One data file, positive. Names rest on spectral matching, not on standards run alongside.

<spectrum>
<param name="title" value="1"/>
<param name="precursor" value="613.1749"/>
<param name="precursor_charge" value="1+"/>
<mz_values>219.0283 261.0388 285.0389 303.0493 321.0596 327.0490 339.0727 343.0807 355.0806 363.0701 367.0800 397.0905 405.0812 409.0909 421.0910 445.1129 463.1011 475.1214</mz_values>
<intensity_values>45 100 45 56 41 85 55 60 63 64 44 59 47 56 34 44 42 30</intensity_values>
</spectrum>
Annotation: Ion C27H33O16+, likely [M+H]+ of C27H32O16; structure open. RT 205 s.
Ranked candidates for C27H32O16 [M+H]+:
  O=C(CC(=O)c1c(O)c(C2OC(CO)C(O)C(O)C2O)c(O)c(C2OC(CO)C(O)C(O)C2O)c1O)c1ccc(O)cc1 0.04
  O=C1CC(O)(c2ccc(O)cc2)Oc2c1c(O)c(C1OC(CO)C(O)C(O)C1O)c(O)c2C1OC(CO)C(O)C(O)C1O 0.03
  O=C1CC(c2ccc(O)c(O)c2)Oc2c1c(O)c(C1OC(CO)C(O)C(O)C1O)c(O)c2C1OC(CO)C(O)C(O)C1O (in silico) 0.03
  other 0.90

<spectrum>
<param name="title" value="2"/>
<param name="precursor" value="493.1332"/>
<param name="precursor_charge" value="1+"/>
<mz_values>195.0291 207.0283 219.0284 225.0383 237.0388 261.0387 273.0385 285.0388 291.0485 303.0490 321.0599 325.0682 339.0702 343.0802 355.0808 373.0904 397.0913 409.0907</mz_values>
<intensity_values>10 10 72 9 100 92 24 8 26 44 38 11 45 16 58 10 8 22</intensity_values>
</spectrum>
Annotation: The ion is C23H25O12+. Likely class: Flavonoids. RT 203 s.

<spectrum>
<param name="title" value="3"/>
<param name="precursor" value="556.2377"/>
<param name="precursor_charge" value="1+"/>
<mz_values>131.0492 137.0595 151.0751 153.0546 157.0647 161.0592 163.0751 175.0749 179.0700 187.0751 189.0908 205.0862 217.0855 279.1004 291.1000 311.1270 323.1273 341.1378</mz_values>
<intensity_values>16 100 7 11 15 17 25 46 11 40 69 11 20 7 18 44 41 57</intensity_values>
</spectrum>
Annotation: [M+NH4]+ of C26H34O12; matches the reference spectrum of COc1cc(C(O)C2COC(c3ccc(OC4OC(CO)C(O)C(O)C4O)c(OC)c3)C2CO)ccc1O. No standard was run, so an isomer is possible. Belongs to Lignans, neolignans and related compounds > Lignan glycosides. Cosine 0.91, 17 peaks. RT 210 s.

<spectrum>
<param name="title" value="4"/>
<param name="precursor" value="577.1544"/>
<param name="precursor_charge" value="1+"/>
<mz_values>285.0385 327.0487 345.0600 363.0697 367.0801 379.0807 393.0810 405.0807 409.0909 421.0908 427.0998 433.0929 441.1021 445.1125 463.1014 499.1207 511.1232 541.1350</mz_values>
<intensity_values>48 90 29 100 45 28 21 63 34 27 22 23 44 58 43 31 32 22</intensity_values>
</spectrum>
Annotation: Ion C27H29O14+, likely [M+H]+ of C27H28O14; structure open. RT 204 s.

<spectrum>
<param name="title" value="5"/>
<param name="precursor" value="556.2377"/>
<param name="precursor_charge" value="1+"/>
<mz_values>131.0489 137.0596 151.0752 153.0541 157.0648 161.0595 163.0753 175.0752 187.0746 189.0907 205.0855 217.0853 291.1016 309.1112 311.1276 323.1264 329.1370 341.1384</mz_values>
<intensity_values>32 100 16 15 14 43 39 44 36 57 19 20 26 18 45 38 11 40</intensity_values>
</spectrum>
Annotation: [M+NH4]+ of C26H34O12; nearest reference COc1cc(C(O)C2COC(c3ccc(OC4OC(CO)C(O)C(O)C4O)c(OC)c3)C2CO)ccc1O, or a close isomer. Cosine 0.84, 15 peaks. RT 212 s.

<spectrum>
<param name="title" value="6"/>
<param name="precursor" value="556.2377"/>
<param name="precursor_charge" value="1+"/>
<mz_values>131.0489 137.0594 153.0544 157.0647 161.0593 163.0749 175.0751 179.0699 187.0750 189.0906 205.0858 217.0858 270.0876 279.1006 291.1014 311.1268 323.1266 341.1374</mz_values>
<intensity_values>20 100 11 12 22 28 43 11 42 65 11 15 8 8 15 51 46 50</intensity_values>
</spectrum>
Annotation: [M+NH4]+ of C26H34O12; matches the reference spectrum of COc1cc(C(O)C2COC(c3ccc(OC4OC(CO)C(O)C(O)C4O)c(OC)c3)C2CO)ccc1O. Isomers are not excluded. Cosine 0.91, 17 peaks. RT 208 s.

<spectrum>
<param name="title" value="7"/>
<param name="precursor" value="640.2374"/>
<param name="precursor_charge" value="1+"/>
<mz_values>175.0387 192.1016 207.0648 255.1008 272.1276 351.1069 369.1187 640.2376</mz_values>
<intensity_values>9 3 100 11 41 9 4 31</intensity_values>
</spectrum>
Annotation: Ion C33H38NO12+, likely [M+H]+ of C33H37NO12; structure open. RT 239 s.

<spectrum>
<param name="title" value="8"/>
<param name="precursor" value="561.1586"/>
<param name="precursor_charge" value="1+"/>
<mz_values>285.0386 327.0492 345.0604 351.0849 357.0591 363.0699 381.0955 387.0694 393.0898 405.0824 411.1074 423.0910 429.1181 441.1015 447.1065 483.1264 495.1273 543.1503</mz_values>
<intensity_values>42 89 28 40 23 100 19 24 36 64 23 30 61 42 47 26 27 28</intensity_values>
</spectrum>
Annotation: Ion C27H29O13+, likely [M+H]+ of C27H28O13; structure open. RT 220 s.

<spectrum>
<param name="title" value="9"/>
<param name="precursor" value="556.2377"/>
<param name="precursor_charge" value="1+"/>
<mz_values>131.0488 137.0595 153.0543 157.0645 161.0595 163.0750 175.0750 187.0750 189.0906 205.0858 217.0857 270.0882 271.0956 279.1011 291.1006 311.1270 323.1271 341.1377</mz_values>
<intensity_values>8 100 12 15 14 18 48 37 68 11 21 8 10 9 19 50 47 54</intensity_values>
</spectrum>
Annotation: [M+NH4]+ of C26H34O12; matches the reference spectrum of COc1cc(C(O)C2COC(c3ccc(OC4OC(CO)C(O)C(O)C4O)c(OC)c3)C2CO)ccc1O. Regioisomers cannot be ruled out by MS2. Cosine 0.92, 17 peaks. RT 209 s.

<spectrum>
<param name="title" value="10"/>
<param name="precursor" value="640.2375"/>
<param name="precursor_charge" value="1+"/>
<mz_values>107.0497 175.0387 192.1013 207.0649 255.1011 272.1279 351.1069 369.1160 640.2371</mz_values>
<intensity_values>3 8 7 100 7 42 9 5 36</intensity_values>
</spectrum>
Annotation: Ion C33H38NO12+, likely [M+H]+ of C33H37NO12; structure open. RT 235 s.

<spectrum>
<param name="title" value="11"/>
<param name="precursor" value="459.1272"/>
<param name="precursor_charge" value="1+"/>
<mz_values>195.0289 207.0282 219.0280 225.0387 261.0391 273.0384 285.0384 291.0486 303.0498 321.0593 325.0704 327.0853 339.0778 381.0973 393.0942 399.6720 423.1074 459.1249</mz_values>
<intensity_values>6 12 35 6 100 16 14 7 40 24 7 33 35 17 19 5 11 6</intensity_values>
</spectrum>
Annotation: The ion is C23H23O10+. RT 220 s.

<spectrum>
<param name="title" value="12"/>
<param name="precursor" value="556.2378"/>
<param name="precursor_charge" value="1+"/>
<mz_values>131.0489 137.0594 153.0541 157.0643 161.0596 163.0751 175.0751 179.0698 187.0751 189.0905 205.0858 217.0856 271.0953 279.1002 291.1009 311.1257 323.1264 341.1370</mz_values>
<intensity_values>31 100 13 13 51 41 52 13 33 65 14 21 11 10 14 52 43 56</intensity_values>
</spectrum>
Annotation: [M+NH4]+ of C26H34O12; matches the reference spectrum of COc1cc(C(O)C2COC(c3ccc(OC4OC(CO)C(O)C(O)C4O)c(OC)c3)C2CO)ccc1O. Stereochemistry is not determined. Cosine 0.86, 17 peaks. RT 211 s.

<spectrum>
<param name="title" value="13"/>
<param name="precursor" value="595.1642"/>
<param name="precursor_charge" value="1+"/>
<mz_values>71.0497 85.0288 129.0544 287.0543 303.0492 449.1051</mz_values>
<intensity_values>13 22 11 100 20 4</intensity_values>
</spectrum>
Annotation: The ion is C27H31O15+. Likely class: Flavonoids. RT 240 s.

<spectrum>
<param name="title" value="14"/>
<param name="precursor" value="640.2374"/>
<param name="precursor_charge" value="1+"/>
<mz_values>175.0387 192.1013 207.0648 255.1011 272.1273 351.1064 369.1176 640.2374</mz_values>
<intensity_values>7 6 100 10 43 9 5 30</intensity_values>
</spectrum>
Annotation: Ion C33H38NO12+, likely [M+H]+ of C33H37NO12; structure open. RT 238 s.

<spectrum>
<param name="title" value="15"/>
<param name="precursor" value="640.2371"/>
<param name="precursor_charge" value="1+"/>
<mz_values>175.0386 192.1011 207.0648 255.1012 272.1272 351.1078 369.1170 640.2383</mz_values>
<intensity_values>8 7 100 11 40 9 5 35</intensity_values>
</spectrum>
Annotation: Ion C33H38NO12+, likely [M+H]+ of C33H37NO12; structure open. RT 237 s.

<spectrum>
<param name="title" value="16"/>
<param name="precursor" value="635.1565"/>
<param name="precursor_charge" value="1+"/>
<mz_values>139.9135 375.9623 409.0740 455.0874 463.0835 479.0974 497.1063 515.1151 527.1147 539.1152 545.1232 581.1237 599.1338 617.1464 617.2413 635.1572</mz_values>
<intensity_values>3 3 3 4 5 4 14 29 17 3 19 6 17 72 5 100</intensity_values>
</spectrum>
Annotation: Ion C27H32NaO16+, likely [M+Na]+ of C27H32O16; structure open. RT 203 s.
Ranked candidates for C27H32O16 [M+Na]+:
  O=C1CC(O)(c2ccc(O)cc2)Oc2c1c(O)c(C1OC(CO)C(O)C(O)C1O)c(O)c2C1OC(CO)C(O)C(O)C1O 0.06
  Hydroxysafflor Yellow A, O=C1C(=C(O)C=Cc2ccc(O)cc2)C(O)=C(C2OC(CO)C(O)C(O)C2O)C(=O)C1(O)C1OC(CO)C(O)C(O)C1O 0.04
  O=C(CC(=O)c1c(O)c(C2OC(CO)C(O)C(O)C2O)c(O)c(C2OC(CO)C(O)C(O)C2O)c1O)c1ccc(O)cc1 0.04
  other 0.86

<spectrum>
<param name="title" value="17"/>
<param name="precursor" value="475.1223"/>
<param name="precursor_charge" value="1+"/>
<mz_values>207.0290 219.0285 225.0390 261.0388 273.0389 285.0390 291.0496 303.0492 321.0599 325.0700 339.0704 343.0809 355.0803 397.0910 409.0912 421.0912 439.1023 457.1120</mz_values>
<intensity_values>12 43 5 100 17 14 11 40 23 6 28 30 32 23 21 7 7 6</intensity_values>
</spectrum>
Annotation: The ion is C23H23O11+. RT 204 s.

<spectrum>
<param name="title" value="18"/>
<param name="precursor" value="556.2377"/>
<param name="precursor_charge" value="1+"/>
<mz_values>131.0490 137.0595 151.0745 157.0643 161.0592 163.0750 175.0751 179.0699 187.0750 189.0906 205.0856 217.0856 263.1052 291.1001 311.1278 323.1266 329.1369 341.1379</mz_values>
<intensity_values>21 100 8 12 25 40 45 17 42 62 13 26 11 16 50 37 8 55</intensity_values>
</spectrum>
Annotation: C26H34O12, [M+NH4]+, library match (level 2). SMILES COc1cc(C(O)C2COC(c3ccc(OC4OC(CO)C(O)C(O)C4O)c(OC)c3)C2CO)ccc1O Ambiguous: olivil 4-O-glucopyranoside (COc1cc(CC2(O)COC(c3ccc(OC4OC(CO)C(O)C(O)C4O)c(OC)c3)C2CO)ccc1O) fits too. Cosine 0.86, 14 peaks. RT 215 s.

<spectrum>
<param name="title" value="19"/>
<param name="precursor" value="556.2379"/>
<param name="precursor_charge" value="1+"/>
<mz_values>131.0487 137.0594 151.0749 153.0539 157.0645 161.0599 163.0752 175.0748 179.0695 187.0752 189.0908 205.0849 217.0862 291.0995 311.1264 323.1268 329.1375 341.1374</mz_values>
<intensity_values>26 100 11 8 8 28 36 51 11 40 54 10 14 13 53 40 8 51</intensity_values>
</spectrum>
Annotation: C26H34O12, [M+NH4]+, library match (level 2). SMILES COc1cc(C(O)C2COC(c3ccc(OC4OC(CO)C(O)C(O)C4O)c(OC)c3)C2CO)ccc1O Stereochemistry is not determined. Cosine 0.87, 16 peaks. RT 207 s.

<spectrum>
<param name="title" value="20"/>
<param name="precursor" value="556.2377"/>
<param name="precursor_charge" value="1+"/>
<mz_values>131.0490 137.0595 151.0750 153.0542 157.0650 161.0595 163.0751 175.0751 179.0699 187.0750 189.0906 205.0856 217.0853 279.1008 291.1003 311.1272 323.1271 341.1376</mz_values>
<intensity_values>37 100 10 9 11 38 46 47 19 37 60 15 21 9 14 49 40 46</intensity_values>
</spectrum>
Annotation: [M+NH4]+ of C26H34O12; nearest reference COc1cc(C(O)C2COC(c3ccc(OC4OC(CO)C(O)C(O)C4O)c(OC)c3)C2CO)ccc1O, or a close isomer. The spectrum does not separate it from COc1ccc(C(OC2OC(CO)C(O)C(O)C2O)C(CO)Oc2ccc(C=CCO)cc2OC)cc1O. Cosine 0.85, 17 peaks. RT 232 s.

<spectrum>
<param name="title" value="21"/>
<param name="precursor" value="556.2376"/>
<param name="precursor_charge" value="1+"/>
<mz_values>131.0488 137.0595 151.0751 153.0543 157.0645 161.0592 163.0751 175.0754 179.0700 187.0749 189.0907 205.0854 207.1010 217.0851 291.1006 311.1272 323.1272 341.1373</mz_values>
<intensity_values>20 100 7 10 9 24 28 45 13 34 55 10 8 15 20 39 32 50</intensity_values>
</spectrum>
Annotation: [M+NH4]+ of C26H34O12; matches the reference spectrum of c1(O)ccc(C(O)C2COC(c3ccc(OC4OC(CO)C(O)C(O)C4O)c(OC)c3)C2CO)cc1OC. No standard was run, so an isomer is possible. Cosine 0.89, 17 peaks. RT 214 s.

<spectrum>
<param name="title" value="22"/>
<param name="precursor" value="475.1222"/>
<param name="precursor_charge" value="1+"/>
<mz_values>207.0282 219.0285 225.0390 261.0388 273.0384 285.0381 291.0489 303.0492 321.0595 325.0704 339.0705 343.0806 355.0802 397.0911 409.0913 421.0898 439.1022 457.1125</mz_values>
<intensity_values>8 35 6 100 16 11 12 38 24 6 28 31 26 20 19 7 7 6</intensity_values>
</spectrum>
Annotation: The ion is C23H23O11+. RT 206 s.

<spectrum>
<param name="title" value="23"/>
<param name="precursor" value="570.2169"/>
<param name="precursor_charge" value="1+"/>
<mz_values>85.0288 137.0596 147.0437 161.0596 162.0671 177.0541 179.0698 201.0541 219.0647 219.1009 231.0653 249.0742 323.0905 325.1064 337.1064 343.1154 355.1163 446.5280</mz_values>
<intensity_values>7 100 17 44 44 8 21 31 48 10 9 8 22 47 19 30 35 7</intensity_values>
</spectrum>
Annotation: Ion C26H36NO13+, likely [M+NH4]+ of C26H32O13; structure open. RT 232 s.
Ranked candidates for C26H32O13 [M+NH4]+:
  COc1cc(C=CC(=O)O)ccc1OC(CO)C(O)c1ccc(OC2OC(CO)C(O)C(O)C2O)c(OC)c1 0.08
  COc1cc(C(OC2OC(CO)C(O)C(O)C2O)C(CO)Oc2ccc(C=CC(=O)O)cc2OC)ccc1O (in silico) 0.05
  other 0.87

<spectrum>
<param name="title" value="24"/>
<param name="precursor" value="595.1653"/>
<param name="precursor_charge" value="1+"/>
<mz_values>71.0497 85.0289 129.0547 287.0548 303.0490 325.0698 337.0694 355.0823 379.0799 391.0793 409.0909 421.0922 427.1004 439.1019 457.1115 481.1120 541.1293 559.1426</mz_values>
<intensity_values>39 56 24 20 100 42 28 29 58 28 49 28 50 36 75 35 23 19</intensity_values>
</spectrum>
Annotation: The ion is C27H31O15+. Likely class: Flavonoids. RT 227 s.

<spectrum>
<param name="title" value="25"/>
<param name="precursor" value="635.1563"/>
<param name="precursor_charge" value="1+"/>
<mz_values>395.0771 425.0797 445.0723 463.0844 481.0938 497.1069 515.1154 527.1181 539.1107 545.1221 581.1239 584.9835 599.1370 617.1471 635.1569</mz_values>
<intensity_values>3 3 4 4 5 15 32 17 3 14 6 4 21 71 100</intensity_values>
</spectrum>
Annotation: Ion C27H32NaO16+, likely [M+Na]+ of C27H32O16; structure open. RT 205 s.
Ranked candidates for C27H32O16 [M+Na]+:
  O=C1CC(O)(c2ccc(O)cc2)Oc2c1c(O)c(C1OC(CO)C(O)C(O)C1O)c(O)c2C1OC(CO)C(O)C(O)C1O 0.06
  Hydroxysafflor Yellow A, O=C1C(=C(O)C=Cc2ccc(O)cc2)C(O)=C(C2OC(CO)C(O)C(O)C2O)C(=O)C1(O)C1OC(CO)C(O)C(O)C1O 0.04
  O=C(CC(=O)c1c(O)c(C2OC(CO)C(O)C(O)C2O)c(O)c(C2OC(CO)C(O)C(O)C2O)c1O)c1ccc(O)cc1 0.04
  other 0.86

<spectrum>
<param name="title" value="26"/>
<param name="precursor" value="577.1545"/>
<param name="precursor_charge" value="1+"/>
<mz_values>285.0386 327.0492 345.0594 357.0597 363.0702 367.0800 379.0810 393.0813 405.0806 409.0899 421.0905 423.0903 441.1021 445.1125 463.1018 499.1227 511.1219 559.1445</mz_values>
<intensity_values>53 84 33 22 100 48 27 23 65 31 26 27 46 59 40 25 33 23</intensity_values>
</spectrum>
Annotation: Ion C27H29O14+, likely [M+H]+ of C27H28O14; structure open. RT 204 s.

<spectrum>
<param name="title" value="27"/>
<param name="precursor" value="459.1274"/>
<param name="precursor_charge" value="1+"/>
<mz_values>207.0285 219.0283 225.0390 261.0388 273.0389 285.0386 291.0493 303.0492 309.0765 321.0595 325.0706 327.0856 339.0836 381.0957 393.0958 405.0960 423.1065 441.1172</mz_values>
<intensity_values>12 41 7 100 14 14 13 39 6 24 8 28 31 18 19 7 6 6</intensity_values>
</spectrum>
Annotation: The ion is C23H23O10+. RT 218 s.

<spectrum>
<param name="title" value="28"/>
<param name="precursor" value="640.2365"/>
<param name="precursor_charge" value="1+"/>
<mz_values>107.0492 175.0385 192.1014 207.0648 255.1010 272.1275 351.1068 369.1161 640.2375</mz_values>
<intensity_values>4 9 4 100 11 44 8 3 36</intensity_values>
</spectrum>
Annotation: Ion C33H38NO12+, likely [M+H]+ of C33H37NO12; structure open. RT 240 s.

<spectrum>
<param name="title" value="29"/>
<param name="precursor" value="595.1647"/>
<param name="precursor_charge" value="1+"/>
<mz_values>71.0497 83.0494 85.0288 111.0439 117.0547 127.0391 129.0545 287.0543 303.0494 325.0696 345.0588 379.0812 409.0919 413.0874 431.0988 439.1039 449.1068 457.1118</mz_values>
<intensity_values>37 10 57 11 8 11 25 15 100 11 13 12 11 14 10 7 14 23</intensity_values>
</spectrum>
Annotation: The ion is C27H31O15+. Likely class: Flavonoids. RT 229 s.

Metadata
Source: Ceanothus americanus
MS platform: Orbitrap Fusion
Setting: botanical garden, adult live plants
Material: flower
Study: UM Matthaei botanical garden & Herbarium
